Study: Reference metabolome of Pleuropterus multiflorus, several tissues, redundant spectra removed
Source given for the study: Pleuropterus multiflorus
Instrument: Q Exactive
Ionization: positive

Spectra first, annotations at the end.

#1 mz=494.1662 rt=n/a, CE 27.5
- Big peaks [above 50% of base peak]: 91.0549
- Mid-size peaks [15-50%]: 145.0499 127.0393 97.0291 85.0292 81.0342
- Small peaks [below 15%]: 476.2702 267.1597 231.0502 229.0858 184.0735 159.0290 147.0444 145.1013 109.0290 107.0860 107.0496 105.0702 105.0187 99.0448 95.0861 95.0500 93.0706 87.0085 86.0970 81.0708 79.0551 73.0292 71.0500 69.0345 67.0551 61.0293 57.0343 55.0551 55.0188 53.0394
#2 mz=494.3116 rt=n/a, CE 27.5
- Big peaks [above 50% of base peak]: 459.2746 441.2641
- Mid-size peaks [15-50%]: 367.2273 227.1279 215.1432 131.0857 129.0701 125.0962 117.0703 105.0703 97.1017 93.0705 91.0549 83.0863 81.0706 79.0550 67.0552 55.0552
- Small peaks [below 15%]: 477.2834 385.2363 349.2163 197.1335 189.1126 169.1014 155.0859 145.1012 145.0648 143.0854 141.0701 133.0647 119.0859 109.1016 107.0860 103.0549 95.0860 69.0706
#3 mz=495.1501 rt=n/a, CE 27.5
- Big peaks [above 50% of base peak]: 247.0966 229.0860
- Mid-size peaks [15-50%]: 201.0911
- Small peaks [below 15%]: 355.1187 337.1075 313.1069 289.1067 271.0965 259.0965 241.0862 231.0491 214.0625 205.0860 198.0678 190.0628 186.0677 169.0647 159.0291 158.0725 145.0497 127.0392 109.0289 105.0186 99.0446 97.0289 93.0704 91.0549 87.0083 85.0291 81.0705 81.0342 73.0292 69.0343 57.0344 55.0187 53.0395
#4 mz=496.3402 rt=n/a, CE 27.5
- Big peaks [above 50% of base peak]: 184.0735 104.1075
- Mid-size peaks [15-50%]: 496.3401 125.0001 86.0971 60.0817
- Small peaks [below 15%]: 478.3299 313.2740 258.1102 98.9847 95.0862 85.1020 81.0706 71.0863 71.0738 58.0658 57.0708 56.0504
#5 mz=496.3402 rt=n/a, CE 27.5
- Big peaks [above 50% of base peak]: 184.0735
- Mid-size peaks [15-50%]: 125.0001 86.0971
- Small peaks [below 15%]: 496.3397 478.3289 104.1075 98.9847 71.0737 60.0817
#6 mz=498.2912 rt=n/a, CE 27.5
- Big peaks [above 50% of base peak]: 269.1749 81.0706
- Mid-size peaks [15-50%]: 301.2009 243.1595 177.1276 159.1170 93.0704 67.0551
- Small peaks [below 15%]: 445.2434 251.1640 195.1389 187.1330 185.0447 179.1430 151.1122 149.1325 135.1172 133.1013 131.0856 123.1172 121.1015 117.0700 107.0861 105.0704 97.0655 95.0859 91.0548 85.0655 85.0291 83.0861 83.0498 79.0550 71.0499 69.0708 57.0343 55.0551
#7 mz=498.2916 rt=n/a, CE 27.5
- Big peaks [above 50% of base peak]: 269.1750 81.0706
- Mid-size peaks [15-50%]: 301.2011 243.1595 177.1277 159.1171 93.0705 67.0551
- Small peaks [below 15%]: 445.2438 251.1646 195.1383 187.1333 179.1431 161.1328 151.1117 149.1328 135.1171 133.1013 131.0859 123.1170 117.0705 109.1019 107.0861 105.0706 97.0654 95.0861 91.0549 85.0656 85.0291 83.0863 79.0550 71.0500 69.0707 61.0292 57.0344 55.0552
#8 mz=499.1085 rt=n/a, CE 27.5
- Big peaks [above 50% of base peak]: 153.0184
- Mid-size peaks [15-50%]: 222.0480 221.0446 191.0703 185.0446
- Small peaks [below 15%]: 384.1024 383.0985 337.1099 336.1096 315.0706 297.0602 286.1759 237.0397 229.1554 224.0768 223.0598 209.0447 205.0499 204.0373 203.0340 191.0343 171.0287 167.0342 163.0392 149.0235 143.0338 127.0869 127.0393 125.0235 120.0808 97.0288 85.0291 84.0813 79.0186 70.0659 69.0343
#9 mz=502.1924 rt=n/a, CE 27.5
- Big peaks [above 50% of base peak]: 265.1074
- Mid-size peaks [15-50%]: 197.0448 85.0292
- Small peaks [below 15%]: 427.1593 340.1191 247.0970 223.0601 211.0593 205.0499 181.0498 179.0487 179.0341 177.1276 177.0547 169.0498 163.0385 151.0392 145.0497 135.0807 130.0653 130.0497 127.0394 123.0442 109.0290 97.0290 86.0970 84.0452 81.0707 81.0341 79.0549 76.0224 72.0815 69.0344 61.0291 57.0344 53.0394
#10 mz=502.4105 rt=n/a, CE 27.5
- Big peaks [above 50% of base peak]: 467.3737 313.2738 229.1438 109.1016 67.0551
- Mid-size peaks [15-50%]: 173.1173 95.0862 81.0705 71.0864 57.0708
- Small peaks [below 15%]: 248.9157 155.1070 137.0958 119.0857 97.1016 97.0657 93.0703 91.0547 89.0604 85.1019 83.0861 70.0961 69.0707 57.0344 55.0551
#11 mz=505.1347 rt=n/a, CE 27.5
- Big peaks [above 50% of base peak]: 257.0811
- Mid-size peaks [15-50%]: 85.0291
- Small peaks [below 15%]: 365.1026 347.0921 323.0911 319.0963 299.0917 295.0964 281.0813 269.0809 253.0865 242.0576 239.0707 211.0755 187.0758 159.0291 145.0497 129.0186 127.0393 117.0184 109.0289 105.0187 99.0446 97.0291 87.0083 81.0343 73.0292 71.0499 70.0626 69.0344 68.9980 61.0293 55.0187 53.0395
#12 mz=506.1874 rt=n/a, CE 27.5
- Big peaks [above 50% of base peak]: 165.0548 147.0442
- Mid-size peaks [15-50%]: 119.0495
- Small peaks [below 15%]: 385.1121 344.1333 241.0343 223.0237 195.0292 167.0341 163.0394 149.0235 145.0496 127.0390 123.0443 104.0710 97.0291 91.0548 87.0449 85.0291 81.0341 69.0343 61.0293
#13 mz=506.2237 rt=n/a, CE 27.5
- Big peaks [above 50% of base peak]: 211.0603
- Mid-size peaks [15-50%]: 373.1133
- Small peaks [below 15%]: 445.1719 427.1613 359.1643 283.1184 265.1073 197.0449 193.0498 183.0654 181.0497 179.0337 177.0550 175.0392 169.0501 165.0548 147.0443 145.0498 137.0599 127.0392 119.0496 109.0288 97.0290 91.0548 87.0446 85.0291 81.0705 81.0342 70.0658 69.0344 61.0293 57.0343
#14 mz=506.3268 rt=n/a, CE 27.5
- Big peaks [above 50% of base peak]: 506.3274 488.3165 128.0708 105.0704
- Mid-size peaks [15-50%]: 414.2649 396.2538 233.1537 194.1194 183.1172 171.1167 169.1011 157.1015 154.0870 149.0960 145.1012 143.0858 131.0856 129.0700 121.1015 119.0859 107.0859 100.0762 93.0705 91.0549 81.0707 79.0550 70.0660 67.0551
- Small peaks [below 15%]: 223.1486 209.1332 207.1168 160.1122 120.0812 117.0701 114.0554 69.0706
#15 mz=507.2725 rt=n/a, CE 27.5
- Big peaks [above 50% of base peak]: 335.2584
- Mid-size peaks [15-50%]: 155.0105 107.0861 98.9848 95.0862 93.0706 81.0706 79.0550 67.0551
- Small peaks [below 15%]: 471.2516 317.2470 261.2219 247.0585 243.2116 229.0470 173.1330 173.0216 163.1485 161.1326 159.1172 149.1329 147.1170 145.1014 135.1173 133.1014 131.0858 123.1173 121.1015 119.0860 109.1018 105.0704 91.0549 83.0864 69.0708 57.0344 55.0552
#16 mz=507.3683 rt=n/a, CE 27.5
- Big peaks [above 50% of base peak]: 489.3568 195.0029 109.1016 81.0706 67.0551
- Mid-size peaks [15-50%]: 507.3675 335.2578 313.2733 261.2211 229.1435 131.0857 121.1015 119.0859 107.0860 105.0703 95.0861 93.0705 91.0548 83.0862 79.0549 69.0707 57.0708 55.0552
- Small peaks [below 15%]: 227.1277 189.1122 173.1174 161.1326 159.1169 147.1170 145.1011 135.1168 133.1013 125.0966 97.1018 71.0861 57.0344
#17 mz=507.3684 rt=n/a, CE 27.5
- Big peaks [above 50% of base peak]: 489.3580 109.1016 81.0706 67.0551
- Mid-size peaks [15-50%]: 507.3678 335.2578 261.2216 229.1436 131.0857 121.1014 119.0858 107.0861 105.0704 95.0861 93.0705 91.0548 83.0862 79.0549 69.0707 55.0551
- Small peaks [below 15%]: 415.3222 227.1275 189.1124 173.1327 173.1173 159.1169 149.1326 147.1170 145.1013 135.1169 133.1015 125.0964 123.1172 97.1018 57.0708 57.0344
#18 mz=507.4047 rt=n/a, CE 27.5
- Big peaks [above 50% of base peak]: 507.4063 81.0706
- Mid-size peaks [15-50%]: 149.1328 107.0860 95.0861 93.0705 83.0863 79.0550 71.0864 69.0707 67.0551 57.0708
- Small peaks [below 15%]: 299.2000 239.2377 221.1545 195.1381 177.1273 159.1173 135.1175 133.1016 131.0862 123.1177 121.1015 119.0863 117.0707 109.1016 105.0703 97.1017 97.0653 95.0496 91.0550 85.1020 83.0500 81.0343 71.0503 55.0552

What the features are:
1 (494.1662): Likely formula C23H24O11 ([M+NH4]+, ion C23H28NO11+).
Annotated peaks: 53.0394: C4H5+; 55.0188: C3H3O+; 67.0551: C5H7+; 69.0345: C4H5O+; 79.0551: C6H7+; 81.0342: C5H5O+; 81.0708: C6H9+; 85.0292: C4H5O2+; 87.0085: C3H3O3+; 91.0549: C7H7+; 93.0706: C7H9+; 97.0291: C5H5O2+; 99.0448: C5H7O2+; 105.0187: C3H5O4+; 109.0290: C6H5O2+; 127.0393: C6H7O3+; 145.0499: C6H9O4+; 159.0290: C6H7O5+; 231.0502: C9H11O7+
2 (494.3116): Likely formula C27H40O7 ([M+NH4]+, ion C27H44NO7+).
Annotated peaks: 55.0552: C4H7+; 67.0552: C5H7+; 69.0706: C5H9+; 79.0550: C6H7+; 81.0706: C6H9+; 83.0863: C6H11+; 91.0549: C7H7+; 93.0705: C7H9+; 95.0860: C7H11+; 97.1017: C7H13+; 103.0549: C8H7+; 105.0703: C8H9+; 107.0860: C8H11+; 109.1016: C8H13+; 117.0703: C9H9+; 119.0859: C9H11+; 125.0962: C8H13O+; 129.0701: C10H9+; 131.0857: C10H11+; 133.0647: C9H9O+; 141.0701: C11H9+; 143.0854: C11H11+; 145.0648: C10H9O+; 145.1012: C11H13+; 155.0859: C12H11+; 169.1014: C13H13+; 189.1126: C9H17O4+; 197.1335: C15H17+; 215.1432: C15H19O+; 227.1279: C12H19O4+; 349.2163: C24H29O2+; 367.2273: C24H31O3+; 441.2641: C27H37O5+; 459.2746: C27H39O6+
3 (495.1501): Composition C23H27O12+; not identified further.
Annotated peaks: 69.0343: C4H5O+; 81.0342: C5H5O+; 85.0291: C4H5O2+; 87.0083: C3H3O3+; 97.0289: C5H5O2+; 109.0289: C6H5O2+; 127.0392: C6H7O3+; 145.0497: C6H9O4+; 159.0291: C6H7O5+; 201.0911: C13H13O2+; 205.0860: C12H13O3+; 214.0625: C13H10O3+•; 229.0860: C14H13O3+; 247.0966: C14H15O4+; 271.0965: C16H15O4+
4 (496.3402): Level 3: LPC 16:0 | C24H50NO7P | [M+H]+. The spectrum gives chain length, not branching or attachment site.
Annotated peaks: 60.0817: C3H10N+; 86.0971: C5H12N+; 104.1075: C5H14NO+; 125.0001: C2H6O4P+; 184.0735: C5H15NO4P+; 478.3299: C24H49NO6P+; 496.3401: C24H51NO7P+ (precursor)
5 (496.3402): Lipid: LPC 16:0 (C24H50NO7P, [M+H]+). The spectrum gives chain length, not branching or attachment site.
Annotated peaks: 60.0817: C3H10N+; 86.0971: C5H12N+; 125.0001: C2H6O4P+; 184.0735: C5H15NO4P+; 496.3397: C24H51NO7P+ (precursor)
6 (498.2912): Likely formula C22H40O11 ([M+NH4]+, ion C22H44NO11+).
Annotated peaks: 55.0551: C4H7+; 57.0343: C3H5O+; 67.0551: C5H7+; 69.0708: C5H9+; 71.0499: C4H7O+; 79.0550: C6H7+; 81.0706: C6H9+; 83.0861: C6H11+; 85.0655: C5H9O+; 91.0548: C7H7+; 93.0704: C7H9+; 95.0859: C7H11+; 97.0655: C6H9O+; 105.0704: C8H9+; 107.0861: C8H11+; 123.1172: C9H15+; 133.1013: C10H13+; 135.1172: C10H15+; 149.1325: C11H17+; 151.1122: C10H15O+; 159.1170: C12H15+; 177.1276: C12H17O+; 179.1430: C12H19O+; 185.0447: C8H9O5+; 187.1330: C10H19O3+; 195.1389: C12H19O2+; 243.1595: C13H23O4+; 251.1640: C15H23O3+; 269.1749: C15H25O4+; 301.2009: C16H29O5+; 445.2434: C22H37O9+
7 (498.2916): Likely formula C22H40O11 ([M+NH4]+, ion C22H44NO11+).
Annotated peaks: 55.0552: C4H7+; 57.0344: C3H5O+; 67.0551: C5H7+; 71.0500: C4H7O+; 79.0550: C6H7+; 81.0706: C6H9+; 83.0863: C6H11+; 85.0656: C5H9O+; 91.0549: C7H7+; 93.0705: C7H9+; 95.0861: C7H11+; 97.0654: C6H9O+; 105.0706: C8H9+; 107.0861: C8H11+; 117.0705: C9H9+; 123.1170: C9H15+; 131.0859: C10H11+; 133.1013: C10H13+; 135.1171: C10H15+; 149.1328: C11H17+; 151.1117: C10H15O+; 159.1171: C12H15+; 177.1277: C12H17O+; 179.1431: C12H19O+; 187.1333: C10H19O3+; 195.1383: C12H19O2+; 243.1595: C13H23O4+; 251.1646: C15H23O3+; 269.1750: C15H25O4+; 301.2011: C16H29O5+; 445.2438: C22H37O9+
8 (499.1085): Likely formula C21H22O14 ([M+H]+, ion C21H23O14+).
Annotated peaks: 69.0343: C4H5O+; 127.0393: C6H7O3+; 143.0338: C6H7O4+; 153.0184: C7H5O4+; 167.0342: C8H7O4+; 185.0446: C8H9O5+; 191.0703: C11H11O3+; 203.0340: C11H7O4+; 221.0446: C11H9O5+; 315.0706: C13H15O9+
9 (502.1924): Likely formula C22H28O12 ([M+NH4]+, ion C22H32NO12+).
Annotated peaks: 69.0344: C4H5O+; 81.0707: C6H9+; 85.0292: C4H5O2+; 97.0290: C5H5O2+; 163.0385: C9H7O3+; 169.0498: C8H9O4+; 179.0341: C9H7O4+; 181.0498: C9H9O4+; 197.0448: C9H9O5+; 223.0601: C11H11O5+; 265.1074: C14H17O5+
10 (502.4105): Best ion formula, uncertain: C28H56NO6+.
Annotated peaks: 55.0551: C4H7+; 57.0344: C3H5O+; 57.0708: C4H9+; 67.0551: C5H7+; 69.0707: C5H9+; 71.0864: C5H11+; 81.0705: C6H9+; 83.0861: C6H11+; 85.1019: C6H13+; 95.0862: C7H11+; 109.1016: C8H13+; 155.1070: C9H15O2+; 173.1173: C9H17O3+; 229.1438: C12H21O4+; 313.2738: C19H37O3+; 467.3737: C28H51O5+
11 (505.1347): Likely formula C24H24O12 ([M+H]+, ion C24H25O12+).
Annotated peaks: 69.0344: C4H5O+; 81.0343: C5H5O+; 85.0291: C4H5O2+; 87.0083: C3H3O3+; 97.0291: C5H5O2+; 109.0289: C6H5O2+; 127.0393: C6H7O3+; 145.0497: C6H9O4+; 159.0291: C6H7O5+; 211.0755: C14H11O2+; 239.0707: C15H11O3+; 257.0811: C15H13O4+; 299.0917: C17H15O5+
12 (506.1874): Likely formula C21H28O13 ([M+NH4]+, ion C21H32NO13+). Likely class: Cinnamic acids and derivatives.
Ranked candidates for C21H28O13 [M+NH4]+: O=C(C=Cc1ccc(OC2OC(CO)C(O)C(O)C2O)cc1)OC1OC(CO)C(O)C(O)C1O (in silico) 20%; none of these 80%
Annotated peaks: 85.0291: C4H5O2+; 91.0548: C7H7+; 119.0495: C8H7O+; 145.0496: C6H9O4+; 147.0442: C9H7O2+; 165.0548: C9H9O3+; 223.0237: C10H7O6+; 241.0343: C10H9O7+
13 (506.2237): Best ion formula, uncertain: C22H36NO12+.
Annotated peaks: 69.0344: C4H5O+; 85.0291: C4H5O2+; 97.0290: C5H5O2+; 147.0443: C9H7O2+; 193.0498: C10H9O4+; 211.0603: C10H11O5+; 265.1073: C14H17O5+; 373.1133: C16H21O10+
14 (506.3268): Best ion formula, uncertain: C32H44NO4+.
Annotated peaks: 67.0551: C5H7+; 69.0706: C5H9+; 70.0660: C4H8N+; 79.0550: C6H7+; 81.0707: C6H9+; 91.0549: C7H7+; 93.0705: C7H9+; 100.0762: C5H10NO+; 105.0704: C8H9+; 107.0859: C8H11+; 114.0554: C5H8NO2+; 117.0701: C9H9+; 119.0859: C9H11+; 120.0812: C8H10N+; 121.1015: C9H13+; 128.0708: C6H10NO2+; 129.0700: C10H9+; 131.0856: C10H11+; 143.0858: C11H11+; 145.1012: C11H13+; 149.0960: C10H13O+; 154.0870: C8H12NO2+; 157.1015: C12H13+; 160.1122: C11H14N+; 169.1011: C13H13+; 171.1167: C13H15+; 183.1172: C14H15+; 207.1168: C16H15+; 209.1332: C16H17+; 223.1486: C17H19+; 233.1537: C15H21O2+; 396.2538: C25H34NO3+; 414.2649: C25H36NO4+; 488.3165: C32H42NO3+; 506.3274: C32H44NO4+ (precursor)
15 (507.2725): Lipid LPG 18:3 (C24H43O9P, [M+H]+); chains and positions are not fixed.
Annotated peaks: 55.0552: C4H7+; 57.0344: C3H5O+; 67.0551: C5H7+; 69.0708: C5H9+; 79.0550: C6H7+; 81.0706: C6H9+; 83.0864: C6H11+; 91.0549: C7H7+; 93.0706: C7H9+; 95.0862: C7H11+; 98.9848: H4O4P+; 105.0704: C8H9+; 107.0861: C8H11+; 109.1018: C8H13+; 119.0860: C9H11+; 121.1015: C9H13+; 123.1173: C9H15+; 131.0858: C10H11+; 133.1014: C10H13+; 135.1173: C10H15+; 147.1170: C11H15+; 149.1329: C11H17+; 155.0105: C3H8O5P+; 159.1172: C12H15+; 173.0216: C3H10O6P+; 173.1330: C13H17+; 243.2116: C18H27+; 261.2219: C18H29O+; 317.2470: C21H33O2+; 335.2584: C21H35O3+; 471.2516: C24H40O7P+
16 (507.3683): Composition C30H51O6+; not identified further.
Annotated peaks: 55.0552: C4H7+; 57.0344: C3H5O+; 57.0708: C4H9+; 67.0551: C5H7+; 69.0707: C5H9+; 71.0861: C5H11+; 79.0549: C6H7+; 81.0706: C6H9+; 83.0862: C6H11+; 91.0548: C7H7+; 93.0705: C7H9+; 95.0861: C7H11+; 97.1018: C7H13+; 105.0703: C8H9+; 107.0860: C8H11+; 109.1016: C8H13+; 119.0859: C9H11+; 121.1015: C9H13+; 125.0966: C8H13O+; 131.0857: C10H11+; 133.1013: C10H13+; 135.1168: C10H15+; 145.1011: C11H13+; 147.1170: C11H15+; 159.1169: C12H15+; 161.1326: C12H17+; 173.1174: C9H17O3+; 189.1122: C9H17O4+; 227.1277: C12H19O4+; 229.1435: C12H21O4+; 261.2211: C18H29O+; 313.2733: C19H37O3+; 335.2578: C21H35O3+; 489.3568: C30H49O5+; 507.3675: C30H51O6+ (precursor)
17 (507.3684): Composition C30H51O6+; not identified further.
Annotated peaks: 55.0551: C4H7+; 57.0344: C3H5O+; 57.0708: C4H9+; 67.0551: C5H7+; 69.0707: C5H9+; 79.0549: C6H7+; 81.0706: C6H9+; 83.0862: C6H11+; 91.0548: C7H7+; 93.0705: C7H9+; 95.0861: C7H11+; 97.1018: C7H13+; 105.0704: C8H9+; 107.0861: C8H11+; 109.1016: C8H13+; 119.0858: C9H11+; 121.1014: C9H13+; 123.1172: C9H15+; 125.0964: C8H13O+; 131.0857: C10H11+; 133.1015: C10H13+; 135.1169: C10H15+; 145.1013: C11H13+; 147.1170: C11H15+; 149.1326: C11H17+; 159.1169: C12H15+; 173.1173: C9H17O3+; 173.1327: C13H17+; 189.1124: C9H17O4+; 227.1275: C12H19O4+; 229.1436: C12H21O4+; 261.2216: C18H29O+; 335.2578: C21H35O3+; 415.3222: C27H43O3+; 489.3580: C30H49O5+; 507.3678: C30H51O6+ (precursor)
18 (507.4047): Best ion formula, uncertain: C31H55O5+.
Annotated peaks: 55.0552: C4H7+; 57.0708: C4H9+; 67.0551: C5H7+; 69.0707: C5H9+; 71.0864: C5H11+; 79.0550: C6H7+; 81.0343: C5H5O+; 81.0706: C6H9+; 83.0500: C5H7O+; 83.0863: C6H11+; 85.1020: C6H13+; 91.0550: C7H7+; 93.0705: C7H9+; 95.0496: C6H7O+; 95.0861: C7H11+; 97.0653: C6H9O+; 97.1017: C7H13+; 105.0703: C8H9+; 107.0860: C8H11+; 109.1016: C8H13+; 117.0707: C9H9+; 119.0863: C9H11+; 121.1015: C9H13+; 123.1177: C9H15+; 131.0862: C10H11+; 133.1016: C10H13+; 135.1175: C10H15+; 149.1328: C11H17+; 159.1173: C12H15+; 177.1273: C12H17O+; 195.1381: C12H19O2+; 221.1545: C14H21O2+; 239.2377: C16H31O+; 507.4063: C31H55O5+ (precursor)
